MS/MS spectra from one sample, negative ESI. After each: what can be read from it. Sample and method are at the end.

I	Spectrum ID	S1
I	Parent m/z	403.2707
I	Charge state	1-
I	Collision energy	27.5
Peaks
329.234 100.0 (C18H33O5-);
403.270 83.7 (C21H39O7- (precursor));
183.139 68.9 (C11H19O2-);
145.087 24.3 (C7H13O3-);
125.061 17.5 (C7H9O2-);
311.223 14.6 (C18H31O4-);
85.066 14.5 (C5H9O-);
330.237 12.0;
367.249 10.6 (C21H35O5-);
115.077 9.3 (C6H11O2-);
195.139 9.0 (C12H19O2-);
97.066 8.7 (C6H9O-);
109.066 8.1 (C7H9O-);
61.988 5.3;
293.213 4.6 (C18H29O3-);
184.143 4.4;
73.030 4.2 (C3H5O2-);
127.077 3.7
-> Ion formula C21H39O7-; adduct and structure open. Likely class: Fatty Acyls. (p = 1.00).

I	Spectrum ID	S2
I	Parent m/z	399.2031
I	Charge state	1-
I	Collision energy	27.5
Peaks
71.014 100.0 (C3H3O2-);
59.014 77.0 (C2H3O2-);
89.025 52.6 (C3H5O3-);
101.025 51.7 (C4H5O3-);
113.025 42.3 (C5H5O3-);
85.030 41.2 (C4H5O2-);
73.030 21.3 (C3H5O2-);
119.035 21.2 (C4H7O4-);
97.066 17.0 (C6H9O-);
161.046 12.1 (C6H9O5-);
83.014 11.7 (C4H3O2-);
99.009 11.5 (C4H3O3-);
72.993 10.1 (C2HO3-);
55.019 7.0 (C3H3O-);
127.077 6.8 (C7H11O2-);
95.014 6.7 (C5H3O2-);
87.009 6.5 (C3H3O3-);
219.139 4.6 (C14H19O2-)
-> Ion C20H31O8-, likely [M-H]- of C20H32O8; structure open. (p = 0.98).

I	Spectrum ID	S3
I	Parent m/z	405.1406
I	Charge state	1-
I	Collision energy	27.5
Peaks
195.066 100.0 (C10H11O4-);
179.035 60.9 (C9H7O4-);
180.043 33.6 (C9H8O4-•);
165.020 29.1 (C8H5O4-);
59.014 26.1 (C2H3O2-);
61.988 23.4;
225.077 22.9 (C11H13O5-);
194.059 20.8 (C10H10O4-•);
89.025 18.5 (C3H5O3-);
71.014 17.3 (C3H3O2-);
177.020 14.4 (C9H5O4-);
101.024 8.9 (C4H5O3-);
119.035 7.2 (C4H7O4-);
85.030 6.9 (C4H5O2-);
113.025 6.9 (C5H5O3-);
87.009 6.8 (C3H3O3-);
196.070 6.4;
357.120 6.2 (C16H21O9-)
-> Ion formula C17H25O11-; adduct and structure open. (p = 1.00).

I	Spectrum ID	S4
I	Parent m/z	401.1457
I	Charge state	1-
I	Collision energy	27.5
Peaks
285.135 100.0 (C14H21O6-);
59.014 53.4 (C2H3O2-);
225.113 22.6 (C12H17O4-);
115.004 19.6 (C4H3O4-);
71.014 16.9 (C3H3O2-);
286.138 9.8;
111.045 8.2 (C6H7O2-);
87.009 7.8 (C3H3O3-);
243.124 7.7 (C12H19O5-);
223.134 7.5 (C13H19O3-);
83.050 7.0 (C5H7O-);
197.118 4.9 (C11H17O3-);
163.113 4.3 (C11H15O-);
181.124 4.2 (C11H17O2-);
73.030 4.0 (C3H5O2-);
157.014 3.9;
175.025 3.9;
57.034 3.6
-> Ion C18H25O10-, likely [M-H]- of C18H26O10; structure open. (p = 0.92).

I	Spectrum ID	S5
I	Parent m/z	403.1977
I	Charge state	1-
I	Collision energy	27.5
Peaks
403.198 100.0 (C19H31O9- (precursor));
59.014 78.3 (C2H3O2-);
361.187 50.0 (C17H29O8-);
71.014 33.4 (C3H3O2-);
101.025 20.8 (C4H5O3-);
343.177 20.3 (C17H27O7-);
285.135 16.3 (C14H21O6-);
199.134 14.2 (C11H19O3-);
85.030 12.9 (C4H5O2-);
73.030 11.2 (C3H5O2-);
89.025 10.7 (C3H5O3-);
113.024 9.3 (C5H5O3-);
317.013 7.1;
87.009 6.7 (C3H3O3-);
83.014 6.6 (C4H3O2-);
225.113 6.2 (C12H17O4-);
362.191 4.8;
151.004 4.6
-> Ion formula C19H31O9-; adduct and structure open. (p = 1.00).

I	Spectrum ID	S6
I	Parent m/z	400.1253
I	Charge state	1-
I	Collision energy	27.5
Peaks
400.125 100.0 (C17H22NO10- (precursor));
130.066 97.7 (C9H8N-);
220.062 64.0 (C11H10NO4-);
176.072 43.0 (C10H10NO2-);
146.061 32.2 (C9H8NO-);
72.993 24.8 (C2HO3-);
128.051 20.5 (C9H6N-);
158.062 19.0 (C10H8NO-);
59.014 16.7 (C2H3O2-);
71.014 16.4 (C3H3O2-);
92.051 9.5 (C6H6N-);
131.038 9.1;
89.025 7.4 (C3H5O3-);
148.041 6.2 (C8H6NO2-);
221.065 6.2;
131.070 5.5;
101.025 4.7 (C4H5O3-);
174.056 4.3 (C10H8NO2-)
-> Ion C17H22NO10-, likely [M-H]- of C17H23NO10; structure open. (p = 0.91).

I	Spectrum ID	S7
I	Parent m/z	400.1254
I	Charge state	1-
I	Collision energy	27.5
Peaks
130.066 100.0 (C9H8N-);
400.125 87.3 (C17H22NO10- (precursor));
220.062 63.6 (C11H10NO4-);
176.072 32.5 (C10H10NO2-);
146.061 32.1 (C9H8NO-);
72.993 23.4 (C2HO3-);
128.051 20.7 (C9H6N-);
158.061 19.9 (C10H8NO-);
71.014 15.6 (C3H3O2-);
59.014 13.7 (C2H3O2-);
131.038 6.6;
131.070 6.3;
92.051 6.1 (C6H6N-);
221.065 5.2;
148.041 4.8 (C8H6NO2-);
119.035 4.5 (C4H7O4-);
172.040 4.4 (C10H6NO2-);
89.025 4.3 (C3H5O3-)
-> Ion C17H22NO10-, likely [M-H]- of C17H23NO10; structure open. (p = 0.91).

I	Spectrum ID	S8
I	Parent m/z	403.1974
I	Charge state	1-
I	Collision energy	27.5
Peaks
223.134 100.0 (C13H19O3-);
161.097 85.7 (C11H13O-);
71.014 79.6 (C3H3O2-);
179.108 69.9 (C11H15O2-);
59.014 48.0 (C2H3O2-);
101.025 43.0 (C4H5O3-);
113.025 34.4 (C5H5O3-);
161.046 29.4 (C6H9O5-);
205.123 28.0 (C13H17O2-);
85.030 27.2 (C4H5O2-);
73.030 19.7 (C3H5O2-);
89.025 19.6 (C3H5O3-);
164.084 11.0 (C10H12O2-•);
99.009 9.4 (C4H3O3-);
191.108 8.9 (C12H15O2-);
190.100 8.7;
241.145 8.7 (C13H21O4-);
83.014 8.1 (C4H3O2-)
-> Ion formula C19H31O9-; adduct and structure open. (p = 1.00).

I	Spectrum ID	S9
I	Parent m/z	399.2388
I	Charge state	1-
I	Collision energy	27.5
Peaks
113.025 100.0 (C5H5O3-);
71.014 69.8 (C3H3O2-);
85.030 62.9 (C4H5O2-);
87.045 31.6 (C4H7O2-);
399.239 31.4 (C21H35O7- (precursor));
95.014 18.3 (C5H3O2-);
59.014 13.6 (C2H3O2-);
99.009 13.2 (C4H3O3-);
83.014 13.1 (C4H3O2-);
57.035 11.6 (C3H5O-);
101.025 11.5 (C4H5O3-);
73.030 9.4 (C3H5O2-);
89.025 9.0 (C3H5O3-);
161.046 5.7 (C6H9O5-);
87.009 3.6;
255.197 3.6;
55.019 3.1;
69.035 3.1
-> Ion C21H35O7-, likely [M-H]- of C21H36O7; structure open. Likely class: Prenol lipids. (p = 0.96).

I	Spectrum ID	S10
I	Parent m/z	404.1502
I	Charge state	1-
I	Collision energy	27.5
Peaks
306.077 100.0 (C10H16N3O6S-);
143.046 78.6 (C5H7N2O3-);
128.036 57.8 (C5H6NO3-);
272.089 36.4 (C10H14N3O6-);
254.078 26.5 (C10H12N3O5-);
160.008 24.5 (C5H6NO3S-);
74.025 23.7 (C2H4NO2-);
59.014 20.9 (C2H3O2-);
99.057 18.4 (C4H7N2O-);
210.089 17.0 (C9H12N3O3-);
179.046 14.3 (C8H7N2O3-);
288.065 13.4;
58.030 12.0 (C2H4NO-);
86.025 9.7 (C3H4NO2-);
89.025 9.4 (C3H5O3-);
87.057 9.2 (C3H7N2O-);
71.014 8.6 (C3H3O2-);
153.067 7.9 (C7H9N2O2-)
-> Ion C16H26N3O7S-, likely [M-H]- of C16H27N3O7S; structure open. Likely class: Carboxylic acids and derivatives. (p = 0.98).
Possible structures for C16H27N3O7S [M-H]- (probability): CCCC(CC=O)SCC(NC(=O)CCC(N)C(=O)O)C(=O)NCC(=O)O (20%); none of these (80%)

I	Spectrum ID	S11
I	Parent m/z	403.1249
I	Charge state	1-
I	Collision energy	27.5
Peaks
223.061 100.0 (C11H11O5-);
373.114 98.2 (C16H21O10-);
195.030 53.6 (C9H7O5-);
59.014 51.7 (C2H3O2-);
403.123 37.6 (C17H23O11- (precursor));
61.988 35.9;
71.014 34.9 (C3H3O2-);
208.038 32.8 (C10H8O5-•);
89.025 31.4 (C3H5O3-);
193.014 28.4 (C9H5O5-);
165.019 26.3 (C8H5O4-);
180.044 22.1 (C9H8O4-•);
180.007 20.5;
69.099 19.8;
138.033 19.0 (C7H6O3-•);
385.116 18.6 (C17H21O10-);
211.062 17.7 (C10H11O5-);
101.024 15.0 (C4H5O3-)
-> Ion formula C17H23O11-; adduct and structure open. (p = 1.00).

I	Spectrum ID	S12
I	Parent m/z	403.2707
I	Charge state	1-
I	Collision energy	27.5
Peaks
329.234 100.0 (C18H33O5-);
211.134 37.9 (C12H19O3-);
59.014 37.1 (C2H3O2-);
91.040 21.7 (C3H7O3-);
229.144 20.7 (C12H21O4-);
330.237 12.3;
311.223 8.2 (C18H31O4-);
99.082 5.8 (C6H11O-);
89.024 5.1 (C3H5O3-);
183.140 5.1 (C11H19O2-);
171.103 4.6 (C9H15O3-);
212.138 3.1
-> Ion formula C21H39O7-; adduct and structure open. (p = 1.00).

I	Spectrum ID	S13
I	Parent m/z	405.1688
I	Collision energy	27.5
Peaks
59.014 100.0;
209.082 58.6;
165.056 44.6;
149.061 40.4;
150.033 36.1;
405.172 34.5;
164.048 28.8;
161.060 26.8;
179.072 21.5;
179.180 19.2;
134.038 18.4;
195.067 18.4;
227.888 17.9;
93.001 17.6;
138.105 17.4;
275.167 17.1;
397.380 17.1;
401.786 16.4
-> Unassigned.

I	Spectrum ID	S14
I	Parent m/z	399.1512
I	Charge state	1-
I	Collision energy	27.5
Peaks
237.098 100.0 (C9H17O7-);
101.025 94.3 (C4H5O3-);
71.014 87.9 (C3H3O2-);
59.014 82.4 (C2H3O2-);
399.151 73.7 (C15H27O12- (precursor));
85.030 42.5 (C4H5O2-);
161.046 38.7 (C6H9O5-);
113.025 36.4 (C5H5O3-);
89.025 35.4 (C3H5O3-);
73.030 25.3 (C3H5O2-);
83.014 17.8 (C4H3O2-);
119.035 13.9 (C4H7O4-);
125.024 13.0 (C6H5O3-);
99.009 11.8 (C4H3O3-);
131.020 10.4;
72.993 10.0 (C2HO3-);
205.035 9.9 (C7H9O7-);
143.035 8.2 (C6H7O4-)
-> Ion formula C15H27O12-; adduct and structure open. (p = 1.00).

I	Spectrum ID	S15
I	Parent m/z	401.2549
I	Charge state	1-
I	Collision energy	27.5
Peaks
327.218 100.0 (C18H31O5-);
211.134 27.5 (C12H19O3-);
91.040 18.9 (C3H7O3-);
68.965 18.7;
59.014 17.0 (C2H3O2-);
229.144 16.6 (C12H21O4-);
328.221 14.0;
171.103 13.6 (C9H15O3-);
85.029 11.8 (C4H5O2-);
121.030 11.4 (C7H5O2-);
192.043 11.3 (C10H8O4-•);
71.014 11.1 (C3H3O2-);
178.027 10.3 (C9H6O4-•);
193.051 8.3 (C10H9O4-);
177.020 7.9 (C9H5O4-);
309.207 7.7 (C18H29O4-);
97.066 5.8 (C6H9O-);
291.197 5.5 (C18H27O3-)
-> Ion formula C21H37O7-; adduct and structure open. Likely class: Fatty Acyls. (p = 1.00).

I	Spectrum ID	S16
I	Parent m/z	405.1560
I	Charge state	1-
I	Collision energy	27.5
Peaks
165.056 100.0 (C9H9O3-);
150.033 93.7 (C8H6O3-•);
195.066 58.8 (C10H11O4-);
149.025 45.8 (C8H5O3-);
357.135 27.2 (C20H21O6-);
209.082 22.9 (C11H13O4-);
158.062 19.4;
59.014 16.6 (C2H3O2-);
179.035 14.1 (C9H7O4-);
122.038 14.0 (C7H6O2-•);
194.059 13.7 (C10H10O4-•);
164.048 11.0 (C9H8O3-•);
128.051 9.1;
121.030 8.6 (C7H5O2-);
71.014 7.5 (C3H3O2-);
130.066 7.4;
161.025 7.3 (C9H5O3-);
180.042 6.5
-> Ion formula C21H25O8-; adduct and structure open. (p = 1.00).

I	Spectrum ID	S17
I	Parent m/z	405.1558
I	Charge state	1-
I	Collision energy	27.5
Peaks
405.156 100.0 (C21H25O8- (precursor));
375.145 84.0 (C20H23O7-);
360.122 30.5 (C19H20O7-•);
139.004 29.2;
345.099 19.3 (C18H17O7-);
181.051 15.8 (C9H9O4-);
166.027 14.9 (C8H6O4-•);
59.014 13.2 (C2H3O2-);
223.061 12.4 (C11H11O5-);
205.051 10.4 (C11H9O4-);
376.148 9.7;
193.051 9.6 (C10H9O4-);
123.009 7.6;
191.035 7.5 (C10H7O4-);
327.088 7.4 (C18H15O6-);
390.133 7.0;
71.014 6.2 (C3H3O2-);
150.033 6.2
-> Ion C21H25O8-, likely [M-H]- of C21H26O8; structure open. (p = 0.98).

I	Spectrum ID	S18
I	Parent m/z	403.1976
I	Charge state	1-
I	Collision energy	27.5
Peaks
59.014 100.0 (C2H3O2-);
71.014 42.1 (C3H3O2-);
285.135 41.1;
223.134 35.2 (C13H19O3-);
403.202 28.0 (C19H31O9- (precursor));
101.025 25.2 (C4H5O3-);
89.025 24.6 (C3H5O3-);
113.025 18.2 (C5H5O3-);
85.030 10.1 (C4H5O2-);
119.035 10.0 (C4H7O4-);
241.144 9.3;
161.046 9.1;
225.113 8.2;
135.030 7.6;
73.029 7.3 (C3H5O2-);
267.124 6.2;
87.009 4.7;
57.035 3.4 (C3H5O-)
-> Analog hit: 12:4+3O fatty acyl hexoside | O=C(O)CC1CCC(=O)C1CC=CCCOC1OC(CO)C(O)C(O)C1O | [M-H]- | delta +16.0313 | +CH4. Likely C19H32O9, observed as [M-H]-. The formula is firmer than the structure.

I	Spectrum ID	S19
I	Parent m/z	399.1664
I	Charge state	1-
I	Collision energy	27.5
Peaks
281.140 100.0 (C15H21O5-);
177.056 74.2 (C10H9O3-);
162.032 61.3 (C9H6O3-•);
59.014 27.9 (C2H3O2-);
399.167 21.3 (C19H27O9- (precursor));
123.082 17.9 (C8H11O-);
237.150 14.9 (C14H21O3-);
171.118 14.2 (C13H15-);
282.143 9.7;
85.030 8.7 (C4H5O2-);
83.050 8.6 (C5H7O-);
87.009 8.6 (C3H3O3-);
57.035 8.4 (C3H5O-);
125.025 5.5 (C6H5O3-);
71.014 4.7 (C3H3O2-);
121.066 4.6 (C8H9O-);
137.097 4.5 (C9H13O-);
189.129 4.4 (C13H17O-)
-> Formula only (level 4): C19H28O9, [M-H]-.

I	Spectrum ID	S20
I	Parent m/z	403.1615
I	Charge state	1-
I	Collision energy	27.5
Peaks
287.151 100.0 (C14H23O6-);
59.014 99.0 (C2H3O2-);
285.135 34.1 (C14H21O6-);
227.129 30.4 (C12H19O4-);
69.073 22.5;
288.154 13.6;
71.014 11.9 (C3H3O2-);
225.113 11.3 (C12H17O4-);
209.118 10.8 (C12H17O3-);
403.157 10.4;
115.004 10.1 (C4H3O4-);
269.140 8.3 (C14H21O5-);
206.046 7.6;
135.030 7.2 (C4H7O5-);
225.149 5.7 (C13H21O3-);
286.139 4.2;
101.024 3.5;
75.008 3.4
-> Ion C18H27O10-, likely [M-H]- of C18H28O10; structure open. (p = 0.93).

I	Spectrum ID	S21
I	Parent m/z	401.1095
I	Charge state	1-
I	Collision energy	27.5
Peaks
121.030 100.0 (C7H5O2-);
99.009 60.4 (C4H3O3-);
59.014 21.1 (C2H3O2-);
71.014 14.2 (C3H3O2-);
89.025 7.9 (C3H5O3-);
101.024 7.3 (C4H5O3-);
261.062 6.4 (C10H13O8-);
161.046 5.4 (C6H9O5-);
85.030 4.7 (C4H5O2-);
113.025 4.6 (C5H5O3-);
96.960 4.4;
221.119 4.1 (C13H17O3-);
122.033 3.7;
73.029 3.6;
269.103 3.2
-> Ion formula C17H21O11-; adduct and structure open. (p = 1.00).

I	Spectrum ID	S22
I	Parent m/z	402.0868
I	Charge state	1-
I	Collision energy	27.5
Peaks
152.018 100.0 (C7H6NOS-);
124.023 76.5 (C6H6NS-);
59.014 19.0 (C2H3O2-);
223.134 14.6 (C13H19O3-);
71.014 12.0 (C3H3O2-);
89.025 11.1 (C3H5O3-);
101.025 7.2 (C4H5O3-);
179.108 5.8 (C11H15O2-);
113.025 5.0 (C5H5O3-);
153.021 4.8;
119.035 4.3 (C4H7O4-);
85.030 4.0 (C4H5O2-);
87.009 3.7;
134.007 3.4;
205.124 3.4
-> C16H20NO9S- fits the precursor and fragments; [M-H]- of C16H21NO9S. Structure not assigned.

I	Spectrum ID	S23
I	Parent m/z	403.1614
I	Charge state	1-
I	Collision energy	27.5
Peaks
285.135 100.0 (C14H21O6-);
59.014 61.0 (C2H3O2-);
225.113 32.5 (C12H17O4-);
403.160 31.5 (C18H27O10- (precursor));
111.045 12.7 (C6H7O2-);
286.138 9.9;
223.134 9.8 (C13H19O3-);
83.050 9.1 (C5H7O-);
135.030 5.9 (C4H7O5-);
123.082 5.7 (C8H11O-);
163.113 4.7 (C11H15O-);
165.092 4.7 (C10H13O2-);
57.034 4.6 (C3H5O-);
87.009 4.6 (C3H3O3-);
71.014 3.5;
181.123 3.1;
197.118 3.1
-> Ion formula C18H27O10-; adduct and structure open. (p = 1.00).

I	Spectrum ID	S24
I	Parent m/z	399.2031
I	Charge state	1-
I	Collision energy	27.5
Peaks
71.014 100.0 (C3H3O2-);
59.014 77.0 (C2H3O2-);
89.025 52.6 (C3H5O3-);
101.025 51.7 (C4H5O3-);
113.025 42.3 (C5H5O3-);
85.030 41.2 (C4H5O2-);
73.030 21.3 (C3H5O2-);
119.035 21.2 (C4H7O4-);
97.066 17.0 (C6H9O-);
161.046 12.1 (C6H9O5-);
83.014 11.7 (C4H3O2-);
99.009 11.5 (C4H3O3-);
72.993 10.1 (C2HO3-);
55.019 7.0 (C3H3O-);
127.077 6.8 (C7H11O2-);
95.014 6.7 (C5H3O2-);
87.009 6.5 (C3H3O3-);
219.139 4.6 (C14H19O2-)
-> Ion C20H31O8-, likely [M-H]- of C20H32O8; structure open. (p = 0.98).

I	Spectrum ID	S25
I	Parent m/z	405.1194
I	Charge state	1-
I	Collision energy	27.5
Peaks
243.066 100.0 (C14H11O4-);
108.022 19.1 (C6H4O2-•);
152.012 18.3 (C7H4O4-•);
91.019 15.5;
135.009 14.3;
244.070 8.1;
123.009 5.8;
59.014 4.9;
109.030 4.5 (C6H5O2-);
405.119 4.0 (C20H21O9- (precursor));
287.151 3.5;
137.025 3.4
-> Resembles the [M-H]- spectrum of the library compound (O=C(Cc1ccccc1)c1ccc(OC2OC(CO)C(O)C(O)C2O)cc1O, m/z 389.1242); the precursor differs by +O. Ion C20H21O9-, neutral C20H22O9. Likely change: an extra oxygen (hydroxylated or oxidized form). The formula is firmer than the structure.

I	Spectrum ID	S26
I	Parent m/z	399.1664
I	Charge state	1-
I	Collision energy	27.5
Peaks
59.014 100.0 (C2H3O2-);
71.014 3.4
-> Ion formula C19H27O9-; adduct and structure open. (p = 0.99).

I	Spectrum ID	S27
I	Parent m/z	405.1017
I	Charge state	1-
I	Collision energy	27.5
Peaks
191.056 100.0 (C7H11O6- quinate);
405.102 31.1 (C14H22NaO12- (precursor));
85.030 11.6 (C4H5O2-);
192.060 4.0;
93.035 3.7 (C6H5O-)
-> [2M+Na-2H]- of Quinic acid (C7H12O6); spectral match. OC1C(O)CC(O)(C(=O)O)CC1O.

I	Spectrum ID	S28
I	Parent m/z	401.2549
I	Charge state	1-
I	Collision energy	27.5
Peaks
327.218 100.0 (C18H31O5-);
211.134 27.5 (C12H19O3-);
91.040 18.9 (C3H7O3-);
68.965 18.7;
59.014 17.0 (C2H3O2-);
229.144 16.6 (C12H21O4-);
328.221 14.0;
171.103 13.6 (C9H15O3-);
85.029 11.8 (C4H5O2-);
121.030 11.4 (C7H5O2-);
192.043 11.3 (C10H8O4-•);
71.014 11.1 (C3H3O2-);
178.027 10.3 (C9H6O4-•);
193.051 8.3 (C10H9O4-);
177.020 7.9 (C9H5O4-);
309.207 7.7 (C18H29O4-);
97.066 5.8 (C6H9O-);
291.197 5.5 (C18H27O3-)
-> Ion formula C21H37O7-; adduct and structure open. Likely class: Fatty Acyls. (p = 1.00).

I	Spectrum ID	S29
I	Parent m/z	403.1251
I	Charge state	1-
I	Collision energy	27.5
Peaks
223.061 100.0 (C11H11O5-);
208.038 37.8 (C10H8O5-•);
167.035 34.0 (C8H7O4-);
193.014 26.0 (C9H5O5-);
61.988 23.8;
59.014 22.5 (C2H3O2-);
123.009 16.7;
152.012 16.3 (C7H4O4-•);
71.014 14.5 (C3H3O2-);
89.025 12.1 (C3H5O3-);
101.025 10.7 (C4H5O3-);
139.004 10.7;
108.022 9.9;
165.020 9.5 (C8H5O4-);
403.121 9.4 (C17H23O11- (precursor));
138.033 7.8;
97.030 6.8 (C5H5O2-);
224.065 6.5
-> Ion formula C17H23O11-; adduct and structure open. (p = 1.00).

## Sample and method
Species named by the depositors: Platycodon grandiflorus
Instrument: Q Exactive
Dataset: Reference metabolome of Platycodon grandiflorus, several tissues, redundant spectra removed
